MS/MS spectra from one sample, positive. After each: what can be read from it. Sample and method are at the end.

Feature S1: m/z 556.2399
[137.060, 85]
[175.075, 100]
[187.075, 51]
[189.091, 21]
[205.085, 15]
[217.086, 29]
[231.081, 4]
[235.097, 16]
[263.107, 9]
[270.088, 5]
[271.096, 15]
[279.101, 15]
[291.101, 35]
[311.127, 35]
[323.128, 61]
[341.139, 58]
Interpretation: C26H34O12, [M+NH4]+, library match (level 2). SMILES COc1cc(C(O)C2COC(c3ccc(OC4OC(CO)C(O)C(O)C4O)c(OC)c3)C2CO)ccc1O The isomer olivil 4-O-glucopyranoside (COc1cc(CC2(O)COC(c3ccc(OC4OC(CO)C(O)C(O)C4O)c(OC)c3)C2CO)ccc1O) fits about as well. Compound class: Lignans, neolignans and related compounds > Lignan glycosides. tR 115 s.
Annotated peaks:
  m/z 137.060 C8H9O2+
  m/z 175.075 C11H11O2+
  m/z 187.075 C12H11O2+
  m/z 189.091 C12H13O2+
  m/z 205.085 C12H13O3+
  m/z 217.086 C13H13O3+
  m/z 271.096 C16H15O4+
  m/z 279.101 C18H15O3+
  m/z 291.101 C19H15O3+

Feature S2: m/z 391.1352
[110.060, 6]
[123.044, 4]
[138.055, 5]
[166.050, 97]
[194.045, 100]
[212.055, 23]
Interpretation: [M+NH4]+ of C15H19NO10: DIMBOA + O-Hex, COc1ccc2c(c1)OC(OC1OC(CO)C(O)C(O)C1O)C(=O)N2O, or an isomer much like it. Class: Organooxygen compounds. Confidence 0.90. tR 121 s.
Annotated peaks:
  m/z 110.060 C6H8NO+
  m/z 123.044 C7H7O2+
  m/z 138.055 C7H8NO2+
  m/z 166.050 C8H8NO3+
  m/z 194.045 C9H8NO4+
  m/z 212.055 C9H10NO5+
Candidates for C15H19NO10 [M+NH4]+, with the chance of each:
  0.90 DIMBOA + O-Hex, COc1ccc2c(c1)OC(OC1OC(CO)C(O)C(O)C1O)C(=O)N2O
  0.10 not listed

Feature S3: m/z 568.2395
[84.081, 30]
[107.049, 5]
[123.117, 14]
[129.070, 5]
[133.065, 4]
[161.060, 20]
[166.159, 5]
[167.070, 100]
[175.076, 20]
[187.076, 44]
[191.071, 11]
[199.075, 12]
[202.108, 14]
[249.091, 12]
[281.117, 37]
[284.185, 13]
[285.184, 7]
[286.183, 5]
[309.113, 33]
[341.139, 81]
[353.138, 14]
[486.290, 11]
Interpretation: Ion formula C27H38NO12+; adduct and structure open. Class: 2-arylbenzofuran flavonoids. Confidence 1.00. tR 158 s.
Annotated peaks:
  m/z 107.049 C7H7O+
  m/z 123.117 C9H15+
  m/z 129.070 C10H9+
  m/z 133.065 C9H9O+
  m/z 161.060 C10H9O2+
  m/z 166.159 C11H20N+
  m/z 167.070 C9H11O3+
  m/z 175.076 C11H11O2+
  m/z 187.076 C12H11O2+
  m/z 191.071 C11H11O3+
  m/z 199.075 C13H11O2+
  m/z 202.108 C9H16NO4+
  m/z 249.091 C17H13O2+
  m/z 281.117 C18H17O3+
  m/z 284.185 C15H26NO4+
  m/z 285.184 C19H25O2+
  m/z 309.113 C19H17O4+
  m/z 341.139 C20H21O5+

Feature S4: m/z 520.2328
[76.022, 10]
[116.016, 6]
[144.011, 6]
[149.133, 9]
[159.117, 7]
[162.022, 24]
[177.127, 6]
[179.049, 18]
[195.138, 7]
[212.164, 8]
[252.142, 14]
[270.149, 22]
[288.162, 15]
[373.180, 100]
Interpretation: Likely formula C22H37N3O9S ([M+H]+, ion C22H38N3O9S+). Class: Carboxylic acids and derivatives. Confidence 0.92. tR 170 s.
Annotated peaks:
  m/z 76.022 C2H6NS+
  m/z 116.016 C4H6NOS+
  m/z 144.011 C5H6NO2S+
  m/z 149.133 C11H17+
  m/z 159.117 C12H15+
  m/z 162.022 C5H8NO3S+
  m/z 177.127 C12H17O+
  m/z 195.138 C12H19O2+
  m/z 212.164 C12H22NO2+
  m/z 252.142 C14H22NOS+
  m/z 288.162 C14H26NO3S+
  m/z 373.180 C17H29N2O5S+

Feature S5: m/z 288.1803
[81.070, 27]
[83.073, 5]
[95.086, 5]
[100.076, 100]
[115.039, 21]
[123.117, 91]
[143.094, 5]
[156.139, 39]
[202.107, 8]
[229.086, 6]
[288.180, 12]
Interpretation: Likely formula C14H25NO5 ([M+H]+, ion C14H26NO5+). Confidence 0.95. tR 171 s.
Annotated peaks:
  m/z 81.070 C6H9+
  m/z 95.086 C7H11+
  m/z 100.076 C5H10NO+
  m/z 115.039 C5H7O3+
  m/z 123.117 C9H15+
  m/z 156.139 C9H18NO+
  m/z 202.107 C9H16NO4+ (C5H10O lost)
  m/z 288.180 precursor
Candidates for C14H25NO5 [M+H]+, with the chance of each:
  0.08 COC(=O)CCC(=O)OC1CC(C)(C)N(O)C(C)(C)C1
  0.06 CC1(C)CC(OC(=O)CCCC(=O)O)CC(C)(C)N1O (in silico)
  0.05 CC(CC(=O)O)C(=O)OC1CC(C)(C)N(O)C(C)(C)C1
  0.81 not listed

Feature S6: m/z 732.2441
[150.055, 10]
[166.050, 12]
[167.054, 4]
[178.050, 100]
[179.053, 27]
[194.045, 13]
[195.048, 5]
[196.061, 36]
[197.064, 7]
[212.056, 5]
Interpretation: Unassigned. tR 119 s.

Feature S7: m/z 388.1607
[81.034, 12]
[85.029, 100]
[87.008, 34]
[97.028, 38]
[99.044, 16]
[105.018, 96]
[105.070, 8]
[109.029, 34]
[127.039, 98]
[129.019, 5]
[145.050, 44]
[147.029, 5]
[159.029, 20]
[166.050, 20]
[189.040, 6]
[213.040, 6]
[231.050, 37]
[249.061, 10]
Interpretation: Likely formula C17H22O9 ([M+NH4]+, ion C17H26NO9+). Class: Organooxygen compounds. Confidence 0.99. tR 160 s.
Annotated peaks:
  m/z 81.034 C5H5O+
  m/z 85.029 C4H5O2+
  m/z 87.008 C3H3O3+
  m/z 97.028 C5H5O2+
  m/z 99.044 C5H7O2+
  m/z 105.018 C3H5O4+
  m/z 105.070 C8H9+
  m/z 109.029 C6H5O2+
  m/z 127.039 C6H7O3+
  m/z 129.019 C5H5O4+
  m/z 145.050 C6H9O4+
  m/z 147.029 C5H7O5+
  m/z 159.029 C6H7O5+
  m/z 166.050 C8H8NO3+
  m/z 189.040 C7H9O6+
  m/z 213.040 C9H9O6+
  m/z 231.050 C9H11O7+
  m/z 249.061 C9H13O8+
Candidates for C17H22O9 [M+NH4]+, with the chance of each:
  0.15 O=C(O)CC(=O)OCC1OC(OCCc2ccccc2)C(O)C(O)C1O (in silico)
  0.85 not listed

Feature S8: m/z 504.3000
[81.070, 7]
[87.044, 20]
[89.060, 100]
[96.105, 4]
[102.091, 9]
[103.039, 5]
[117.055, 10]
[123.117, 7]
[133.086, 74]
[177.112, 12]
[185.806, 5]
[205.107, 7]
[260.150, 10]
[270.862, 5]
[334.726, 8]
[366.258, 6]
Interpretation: Likely formula C21H42O12 ([M+NH4]+, ion C21H46NO12+). Class: Carboxylic acids and derivatives. Confidence 0.94. tR 150 s.
Annotated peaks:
  m/z 81.070 C6H9+
  m/z 87.044 C4H7O2+
  m/z 89.060 C4H9O2+
  m/z 103.039 C4H7O3+
  m/z 117.055 C5H9O3+
  m/z 123.117 C9H15+
  m/z 133.086 C6H13O3+
  m/z 177.112 C8H17O4+
  m/z 205.107 C9H17O5+
  m/z 260.150 C12H22NO5+
Candidates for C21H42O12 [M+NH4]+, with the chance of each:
  0.14 O=C(O)CCOCCOCCOCCOCCOCCOCCOCCOCCOCCO
  0.07 COC(=O)COCCOCCOCCOCCOCCOCCOCCOCCOCCO
  0.79 not listed

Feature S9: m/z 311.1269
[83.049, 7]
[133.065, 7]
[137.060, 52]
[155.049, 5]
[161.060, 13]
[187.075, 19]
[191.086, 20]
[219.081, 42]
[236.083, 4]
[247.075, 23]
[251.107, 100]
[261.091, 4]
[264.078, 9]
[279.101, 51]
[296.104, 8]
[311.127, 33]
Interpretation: Ion formula C19H19O4+; adduct and structure open. Confidence 0.99. tR 159 s.
Annotated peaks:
  m/z 83.049 C5H7O+
  m/z 133.065 C9H9O+
  m/z 137.060 C8H9O2+
  m/z 155.049 C11H7O+
  m/z 161.060 C10H9O2+
  m/z 187.075 C12H11O2+
  m/z 191.086 C15H11+
  m/z 219.081 C16H11O+ (C3H8O3 lost)
  m/z 247.075 C17H11O2+ (C2H8O2 lost)
  m/z 251.107 C17H15O2+ (C2H4O2 lost)
  m/z 261.091 C18H13O2+ (CH6O2 lost)
  m/z 279.101 C18H15O3+ (CH4O lost)
  m/z 311.127 precursor
Candidates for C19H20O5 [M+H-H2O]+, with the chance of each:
  0.08 COc1cc(C2COc3c(OC)cc(C=CCO)cc32)ccc1O
  0.03 COc1cc(C2Oc3ccc(C=CCO)cc3C2OC)ccc1O
  0.89 not listed

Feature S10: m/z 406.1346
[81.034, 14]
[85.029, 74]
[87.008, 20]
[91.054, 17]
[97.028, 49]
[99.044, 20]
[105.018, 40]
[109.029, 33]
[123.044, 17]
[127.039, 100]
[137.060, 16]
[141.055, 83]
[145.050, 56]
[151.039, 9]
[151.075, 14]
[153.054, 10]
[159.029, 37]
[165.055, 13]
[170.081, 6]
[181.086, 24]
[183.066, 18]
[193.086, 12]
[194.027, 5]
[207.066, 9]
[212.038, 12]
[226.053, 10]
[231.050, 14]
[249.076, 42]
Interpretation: Likely formula C16H20O11 ([M+NH4]+, ion C16H24NO11+). Class: Organooxygen compounds. Confidence 0.95. tR 133 s.
Annotated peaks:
  m/z 81.034 C5H5O+
  m/z 85.029 C4H5O2+
  m/z 87.008 C3H3O3+
  m/z 91.054 C7H7+
  m/z 97.028 C5H5O2+
  m/z 99.044 C5H7O2+
  m/z 105.018 C3H5O4+
  m/z 109.029 C6H5O2+
  m/z 123.044 C7H7O2+
  m/z 127.039 C6H7O3+
  m/z 137.060 C8H9O2+
  m/z 141.055 C7H9O3+
  m/z 145.050 C6H9O4+
  m/z 151.039 C8H7O3+
  m/z 151.075 C9H11O2+
  m/z 153.054 C8H9O3+
  m/z 159.029 C6H7O5+
  m/z 165.055 C9H9O3+
  m/z 170.081 C8H12NO3+
  m/z 181.086 C10H13O3+
  m/z 183.066 C9H11O4+
  m/z 193.086 C11H13O3+
  m/z 207.066 C11H11O4+
  m/z 231.050 C9H11O7+
  m/z 249.076 C13H13O5+
Candidates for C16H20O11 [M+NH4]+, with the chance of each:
  0.13 COc1cc(OC2OC(COC(=O)CC(=O)O)C(O)C(O)C2O)ccc1O (in silico)
  0.87 not listed

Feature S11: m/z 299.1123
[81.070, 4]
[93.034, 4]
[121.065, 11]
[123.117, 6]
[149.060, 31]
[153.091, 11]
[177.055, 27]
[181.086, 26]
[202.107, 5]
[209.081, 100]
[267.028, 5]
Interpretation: Best ion formula, uncertain: C14H19O7+. Confidence 0.79. tR 138 s.
Annotated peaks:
  m/z 81.070 C6H9+
  m/z 93.034 C6H5O+
  m/z 121.065 C8H9O+
  m/z 123.117 C9H15+
  m/z 149.060 C9H9O2+
  m/z 153.091 C9H13O2+
  m/z 177.055 C10H9O3+
  m/z 181.086 C10H13O3+
  m/z 209.081 C11H13O4+ (C3H6O3 lost)

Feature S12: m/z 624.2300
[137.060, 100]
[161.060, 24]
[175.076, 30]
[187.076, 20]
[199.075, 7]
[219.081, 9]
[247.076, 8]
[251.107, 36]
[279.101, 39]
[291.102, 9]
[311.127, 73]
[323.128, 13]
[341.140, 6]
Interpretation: Likely formula C29H34O14 ([M+NH4]+, ion C29H38NO14+). Class: 2-arylbenzofuran flavonoids. Confidence 0.91. tR 174 s.
Annotated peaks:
  m/z 137.060 C8H9O2+
  m/z 161.060 C10H9O2+
  m/z 175.076 C11H11O2+
  m/z 187.076 C12H11O2+
  m/z 199.075 C13H11O2+
  m/z 219.081 C16H11O+
  m/z 247.076 C17H11O2+
  m/z 251.107 C17H15O2+
  m/z 279.101 C18H15O3+
  m/z 291.102 C19H15O3+
  m/z 311.127 C19H19O4+
  m/z 323.128 C20H19O4+
  m/z 341.140 C20H21O5+
Candidates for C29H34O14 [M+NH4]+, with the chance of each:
  0.10 COc1cc(C2Oc3c(OC)cc(C=CCOC4OC(COC(=O)CC(=O)O)C(O)C(O)C4O)cc3C2CO)ccc1O (in silico)
  0.90 not listed

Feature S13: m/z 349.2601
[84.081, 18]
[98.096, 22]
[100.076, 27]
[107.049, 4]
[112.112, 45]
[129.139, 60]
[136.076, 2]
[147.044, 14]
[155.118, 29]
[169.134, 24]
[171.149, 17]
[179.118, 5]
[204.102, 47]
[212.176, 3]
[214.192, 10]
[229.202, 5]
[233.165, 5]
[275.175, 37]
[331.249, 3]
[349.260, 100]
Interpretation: Best ion formula, uncertain: C19H33N4O2+. Confidence 0.61. tR 117 s.
Annotated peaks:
  m/z 84.081 C5H10N+
  m/z 98.096 C6H12N+
  m/z 100.076 C5H10NO+
  m/z 107.049 C7H7O+
  m/z 112.112 C7H14N+
  m/z 129.139 C7H17N2+
  m/z 136.076 C8H10NO+
  m/z 147.044 C9H7O2+
  m/z 155.118 C8H15N2O+
  m/z 169.134 C9H17N2O+
  m/z 171.149 C9H19N2O+
  m/z 179.118 C10H15N2O+
  m/z 204.102 C12H14NO2+
  m/z 212.176 C11H22N3O+
  m/z 214.192 C11H24N3O+
  m/z 229.202 C11H25N4O+
  m/z 233.165 C14H21N2O+
  m/z 275.175 C16H23N2O2+ (C3H10N2 lost)
  m/z 331.249 C19H31N4O+ (H2O lost)
  m/z 349.260 precursor

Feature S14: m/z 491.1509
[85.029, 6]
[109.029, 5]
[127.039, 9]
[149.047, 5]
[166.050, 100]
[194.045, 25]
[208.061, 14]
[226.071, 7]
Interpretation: Likely formula C19H23NO13 ([M+NH4]+, ion C19H27N2O13+). Class: Organooxygen compounds. Confidence 0.92. tR 159 s.
Annotated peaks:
  m/z 85.029 C4H5O2+
  m/z 109.029 C6H5O2+
  m/z 127.039 C6H7O3+
  m/z 166.050 C8H8NO3+
  m/z 194.045 C9H8NO4+
  m/z 208.061 C10H10NO4+
  m/z 226.071 C10H12NO5+
Candidates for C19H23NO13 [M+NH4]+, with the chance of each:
  0.15 COc1ccc2c(c1)OC(OC1OC(COC(=O)CC(=O)O)C(O)C(O)C1O)C(=O)N2OC (in silico)
  0.85 not listed

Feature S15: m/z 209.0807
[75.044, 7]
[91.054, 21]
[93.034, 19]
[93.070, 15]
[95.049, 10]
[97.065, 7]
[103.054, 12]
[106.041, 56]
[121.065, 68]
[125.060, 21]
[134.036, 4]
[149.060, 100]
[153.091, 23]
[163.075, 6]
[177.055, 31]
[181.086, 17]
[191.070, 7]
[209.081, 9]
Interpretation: Ion formula C11H13O4+; adduct and structure open. Confidence 1.00. tR 146 s.
Annotated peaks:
  m/z 75.044 C3H7O2+
  m/z 91.054 C7H7+
  m/z 93.034 C6H5O+
  m/z 93.070 C7H9+
  m/z 95.049 C6H7O+
  m/z 97.065 C6H9O+
  m/z 103.054 C8H7+
  m/z 106.041 C7H6O+•
  m/z 121.065 C8H9O+ (C3H4O3 lost)
  m/z 125.060 C7H9O2+ (C4H4O2 lost)
  m/z 149.060 C9H9O2+ (C2H4O2 lost)
  m/z 153.091 C9H13O2+ (C2O2 lost)
  m/z 163.075 C10H11O2+ (CH2O2 lost)
  m/z 177.055 C10H9O3+ (CH4O lost)
  m/z 181.086 C10H13O3+ (CO lost)
  m/z 191.070 C11H11O3+ (H2O lost)
  m/z 209.081 precursor

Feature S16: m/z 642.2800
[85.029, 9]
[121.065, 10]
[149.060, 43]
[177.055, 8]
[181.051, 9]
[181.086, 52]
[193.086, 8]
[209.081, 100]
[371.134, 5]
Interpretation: Likely formula C30H40O14 ([M+NH4]+, ion C30H44NO14+). Confidence 0.99. tR 132 s.
Annotated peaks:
  m/z 85.029 C4H5O2+
  m/z 121.065 C8H9O+
  m/z 149.060 C9H9O2+
  m/z 177.055 C10H9O3+
  m/z 181.051 C9H9O4+
  m/z 181.086 C10H13O3+
  m/z 193.086 C11H13O3+
  m/z 209.081 C11H13O4+
  m/z 371.134 C17H23O9+

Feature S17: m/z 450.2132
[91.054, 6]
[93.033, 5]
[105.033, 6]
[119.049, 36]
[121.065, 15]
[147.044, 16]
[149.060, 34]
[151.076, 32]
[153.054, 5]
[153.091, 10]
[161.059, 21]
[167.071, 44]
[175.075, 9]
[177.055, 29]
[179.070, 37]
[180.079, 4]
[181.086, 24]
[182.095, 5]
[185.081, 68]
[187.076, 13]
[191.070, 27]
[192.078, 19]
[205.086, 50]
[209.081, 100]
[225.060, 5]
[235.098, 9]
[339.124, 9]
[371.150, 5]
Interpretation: Ion formula C23H32NO8+; adduct and structure open. Confidence 0.95. tR 137 s.
Annotated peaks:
  m/z 91.054 C7H7+
  m/z 93.033 C6H5O+
  m/z 105.033 C7H5O+
  m/z 119.049 C8H7O+
  m/z 121.065 C8H9O+
  m/z 147.044 C9H7O2+
  m/z 149.060 C9H9O2+
  m/z 151.076 C9H11O2+
  m/z 153.054 C8H9O3+
  m/z 153.091 C9H13O2+
  m/z 161.059 C10H9O2+
  m/z 167.071 C9H11O3+
  m/z 175.075 C11H11O2+
  m/z 177.055 C10H9O3+
  m/z 179.070 C10H11O3+
  m/z 181.086 C10H13O3+
  m/z 185.081 C9H13O4+
  m/z 187.076 C12H11O2+
  m/z 191.070 C11H11O3+
  m/z 192.078 C11H12O3+•
  m/z 205.086 C12H13O3+
  m/z 209.081 C11H13O4+
  m/z 225.060 C7H13O8+
  m/z 235.098 C13H15O4+
  m/z 339.124 C20H19O5+
  m/z 371.150 C21H23O6+ (C2H9NO2 lost)

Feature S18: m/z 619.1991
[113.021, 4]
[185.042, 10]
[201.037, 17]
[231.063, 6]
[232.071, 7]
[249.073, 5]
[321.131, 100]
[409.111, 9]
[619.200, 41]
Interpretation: Likely formula C28H36O14 ([M+Na]+, ion C28H36NaO14+). Confidence 0.95. tR 155 s.
Annotated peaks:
  m/z 113.021 C3H6NaO3+
  m/z 185.042 C6H10NaO5+
  m/z 201.037 C6H10NaO6+
  m/z 231.063 C11H12NaO4+
  m/z 249.073 C11H14NaO5+
  m/z 321.131 C15H22NaO6+
  m/z 619.200 precursor
Candidates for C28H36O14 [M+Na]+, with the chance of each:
  0.12 COc1cc(C=CCO)cc(OC)c1OC(CO)C(=O)c1cc(OC)c(OC2OC(CO)C(O)C(O)C2O)c(OC)c1 (in silico)
  0.88 not listed

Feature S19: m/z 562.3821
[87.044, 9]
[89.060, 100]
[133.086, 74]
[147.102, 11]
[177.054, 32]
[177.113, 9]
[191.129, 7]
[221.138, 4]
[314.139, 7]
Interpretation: Likely formula C25H52O12 ([M+NH4]+, ion C25H56NO12+). Class: Organooxygen compounds. Confidence 0.96. tR 169 s.
Annotated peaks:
  m/z 87.044 C4H7O2+
  m/z 89.060 C4H9O2+
  m/z 133.086 C6H13O3+
  m/z 147.102 C7H15O3+
  m/z 177.054 C10H9O3+
  m/z 177.113 C8H17O4+
  m/z 191.129 C9H19O4+
  m/z 221.138 C10H21O5+
Candidates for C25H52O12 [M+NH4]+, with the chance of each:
  0.06 CC(C)OCCOCCOCCOCCOCCOCCOCCOCCOCCOCCOCCO
  0.05 CCOCCOCCOCCOCCOCCOCCOCCOCCOCCOCCOCCOC
  0.04 CC(COCCOCCOCCOCCOCCO)OCC(C)OCC(C)OCCOCCOCCO (in silico)
  0.85 not listed

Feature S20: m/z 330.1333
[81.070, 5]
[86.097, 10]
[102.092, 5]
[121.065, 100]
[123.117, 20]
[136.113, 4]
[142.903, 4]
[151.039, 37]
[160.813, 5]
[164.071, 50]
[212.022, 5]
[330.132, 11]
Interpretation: Likely formula C18H19NO5 ([M+H]+, ion C18H20NO5+). Confidence 0.85. tR 166 s.
Annotated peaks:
  m/z 81.070 C6H9+
  m/z 86.097 C5H12N+
  m/z 102.092 C5H12NO+
  m/z 121.065 C8H9O+
  m/z 123.117 C9H15+
  m/z 136.113 C9H14N+
  m/z 151.039 C8H7O3+
  m/z 164.071 C9H10NO2+
  m/z 330.132 precursor

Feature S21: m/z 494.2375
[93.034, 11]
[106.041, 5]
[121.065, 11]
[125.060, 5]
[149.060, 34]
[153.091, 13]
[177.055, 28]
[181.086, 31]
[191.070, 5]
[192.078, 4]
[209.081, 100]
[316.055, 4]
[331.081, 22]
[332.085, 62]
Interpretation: Likely formula C25H32O9 ([M+NH4]+, ion C25H36NO9+). Confidence 0.95. tR 168 s.
Annotated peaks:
  m/z 93.034 C6H5O+
  m/z 121.065 C8H9O+
  m/z 125.060 C7H9O2+
  m/z 149.060 C9H9O2+
  m/z 153.091 C9H13O2+
  m/z 177.055 C10H9O3+
  m/z 181.086 C10H13O3+
  m/z 191.070 C11H11O3+
  m/z 209.081 C11H13O4+
Candidates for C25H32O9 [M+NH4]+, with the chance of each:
  0.12 COc1cc(C(OC(C)=O)C(C)Oc2c(OC)cc(C=CCO)cc2OC)cc(OC)c1OC
  0.88 not listed

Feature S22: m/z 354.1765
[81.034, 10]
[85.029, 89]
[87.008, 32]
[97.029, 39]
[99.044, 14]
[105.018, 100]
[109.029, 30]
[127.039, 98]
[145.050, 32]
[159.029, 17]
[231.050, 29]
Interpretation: Likely formula C14H24O9 ([M+NH4]+, ion C14H28NO9+). Class: Fatty Acyls. Confidence 1.00. tR 150 s.
Annotated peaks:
  m/z 81.034 C5H5O+
  m/z 85.029 C4H5O2+
  m/z 87.008 C3H3O3+
  m/z 97.029 C5H5O2+
  m/z 99.044 C5H7O2+
  m/z 105.018 C3H5O4+
  m/z 109.029 C6H5O2+
  m/z 127.039 C6H7O3+
  m/z 145.050 C6H9O4+
  m/z 159.029 C6H7O5+
Candidates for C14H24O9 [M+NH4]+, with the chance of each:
  0.07 CC(C)CCOC1OC(COC(=O)CC(=O)O)C(O)C(O)C1O (in silico)
  0.05 CCCCCOC1OC(COC(=O)CC(=O)O)C(O)C(O)C1O (in silico)
  0.88 not listed

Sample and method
Sample origin: Zea mays
MS platform: Q-Exactive
Preparation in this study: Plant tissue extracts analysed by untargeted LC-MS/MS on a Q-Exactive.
Run details: material: root; treatment: uninoculated control; time: time point T4
Title: Corn Time Laps II
